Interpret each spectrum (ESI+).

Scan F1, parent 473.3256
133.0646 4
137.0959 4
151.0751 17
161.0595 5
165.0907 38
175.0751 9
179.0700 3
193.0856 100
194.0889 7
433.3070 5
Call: Best ion formula, uncertain: C29H45O5+. (p = 0.89). Retention 9.1 min.
Assigned peaks: 193.0856 C11H13O3+; 175.0751 C11H11O2+; 165.0907 C10H13O2+; 161.0595 C10H9O2+; 151.0751 C9H11O2+; 137.0959 C9H13O+

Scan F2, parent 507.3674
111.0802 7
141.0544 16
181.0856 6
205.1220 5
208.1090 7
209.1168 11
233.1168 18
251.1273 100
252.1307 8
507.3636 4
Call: Best ion formula, uncertain: C30H51O6+. (p = 0.63). Retention 9.1 min.
Assigned peaks: 507.3636 precursor; 251.1273 C14H19O4+; 233.1168 C14H17O3+; 209.1168 C12H17O3+; 205.1220 C13H17O2+; 181.0856 C10H13O3+; 141.0544 C7H9O3+; 111.0802 C7H11O+

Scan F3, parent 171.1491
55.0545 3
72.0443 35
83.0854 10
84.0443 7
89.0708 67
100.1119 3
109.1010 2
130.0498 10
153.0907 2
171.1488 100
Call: C9H19N2O+; most likely C9H18N2O as [M+H]+. No structure assigned. (p = 0.94). Retention 9.2 min.
Assigned peaks: 171.1488 precursor; 89.0708 C3H9N2O+ (loss of C6H10); 84.0443 C4H6NO+ (loss of C5H13N); 83.0854 C6H11+ (loss of C3H8N2O); 72.0443 C3H6NO+ (loss of C6H13N); 55.0545 C4H7+
Candidates for C9H18N2O [M+H]+, with the chance of each: 3-Cyclohexyl-1,1-dimethylurea, CN(C)C(=O)NC1CCCCC1 14%; other 86%

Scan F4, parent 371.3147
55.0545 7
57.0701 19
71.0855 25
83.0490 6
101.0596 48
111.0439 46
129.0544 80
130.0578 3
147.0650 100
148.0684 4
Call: [M+H]+, C22H42O4, CCCCC(CC)COC(=O)CCCCC(=O)OCC(CC)CCCC, Di(2-ethylhexyl) adipate [level 2]. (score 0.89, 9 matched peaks). Retention 9.2 min.
Assigned peaks: 147.0650 C6H11O4+; 129.0544 C6H9O3+; 111.0439 C6H7O2+; 101.0596 C5H9O2+; 71.0855 C5H11+; 57.0701 C4H9+ (piece *CCCC); 55.0545 C4H7+

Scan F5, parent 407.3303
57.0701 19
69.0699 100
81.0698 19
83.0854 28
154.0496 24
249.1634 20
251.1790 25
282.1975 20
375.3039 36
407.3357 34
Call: Ion formula C29H43O+; adduct and structure open. Class: Steroids and steroid derivatives. (p = 0.97). Retention 9.3 min.
Assigned peaks: 375.3039 C28H39+ (loss of CH4O); 282.1975 C20H26O+•; 251.1790 C19H23+; 249.1634 C19H21+; 83.0854 C6H11+; 81.0698 C6H9+; 69.0699 C5H9+; 57.0701 C4H9+
Candidates for C29H46O3 [M+H-2H2O]+, with the chance of each: COC1C=C2C(=CCC3(C)C2CCC3C(C)C=CC(C)C(C)C)C2(C)CCC(O)CC12O 22%; COC1C2=C3CCC(C(C)C=CC(C)C(C)C)C3(C)CCC2C2(C)CCC(O)CC23OC13 8%; other 70%

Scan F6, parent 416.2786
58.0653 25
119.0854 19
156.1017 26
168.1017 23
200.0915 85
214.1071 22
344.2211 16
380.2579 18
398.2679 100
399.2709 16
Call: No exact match. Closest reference: a known compound, CCC(C)c1c(O)c(C(=O)C2C3C(C)CC(C)CC3C=CC2C2(C)OC2C)c(O)n1C ([M+H]+ 430.2952), shifted by -14.0157 (-CH2). Ion C25H38NO4+, neutral C25H37NO4. Suggests one CH2 fewer (demethylated form or lower homolog). The scaffold is a hypothesis. Retention 9.4 min.
Assigned peaks: 398.2679 C25H36NO3+ (loss of H2O); 380.2579 C25H34NO2+ (loss of 2 H2O); 344.2211 C21H30NO3+ (loss of C4H8O); 214.1071 C10H16NO4+; 200.0915 C9H14NO4+; 168.1017 C9H14NO2+; 156.1017 C8H14NO2+; 119.0854 C9H11+

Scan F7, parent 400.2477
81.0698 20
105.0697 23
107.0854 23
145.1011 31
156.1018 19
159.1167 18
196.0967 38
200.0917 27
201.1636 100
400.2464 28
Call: C24H34NO4+; most likely C24H33NO4 as [M+H]+. No structure assigned. (p = 0.98). Retention 9.4 min.
Assigned peaks: 400.2464 precursor; 201.1636 C15H21+; 200.0917 C9H14NO4+; 196.0967 C10H14NO3+; 159.1167 C12H15+; 156.1018 C8H14NO2+; 145.1011 C11H13+; 107.0854 C8H11+; 105.0697 C8H9+; 81.0698 C6H9+
Candidates for C24H33NO4 [M+H]+, with the chance of each: CC=CC=CC1C=CC2CC(C)CCC2C1(C)C(=O)C1C(=O)NC(C(C)O)C1=O 17%; CC=CC=CC1C=CC2CC(C)CCC2C1(C)C(=O)C1=C(O)C(CO)N(C)C1=O (in silico) 7%; other 76%

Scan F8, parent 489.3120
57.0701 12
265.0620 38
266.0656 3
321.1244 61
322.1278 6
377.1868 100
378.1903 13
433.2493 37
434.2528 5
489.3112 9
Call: C29H46O4P+; most likely C29H45O4P as [M+H]+. No structure assigned. (p = 0.96). Retention 9.4 min.
Assigned peaks: 489.3112 precursor; 433.2493 C25H38O4P+ (loss of C4H8); 377.1868 C21H30O4P+; 321.1244 C17H22O4P+; 265.0620 C13H14O4P+; 57.0701 C4H9+
Candidates for C29H45O4P [M+H]+, with the chance of each: bis(2,4-ditert-butylphenyl) methyl phosphate, COP(=O)(Oc1ccc(C(C)(C)C)cc1C(C)(C)C)Oc1ccc(C(C)(C)C)cc1C(C)(C)C 30%; Cc1cc(C(C)(C)C)c(OP(=O)(O)Oc2ccc(C(C)(C)C)cc2C(C)(C)C)c(C(C)(C)C)c1 (in silico) 8%; other 62%

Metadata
Organism: Alternaria
Acquired on: Q Exactive
Sample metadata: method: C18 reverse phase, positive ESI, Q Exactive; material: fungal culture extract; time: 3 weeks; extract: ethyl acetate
Data set: Chemical and Genetic Fungal Diversity
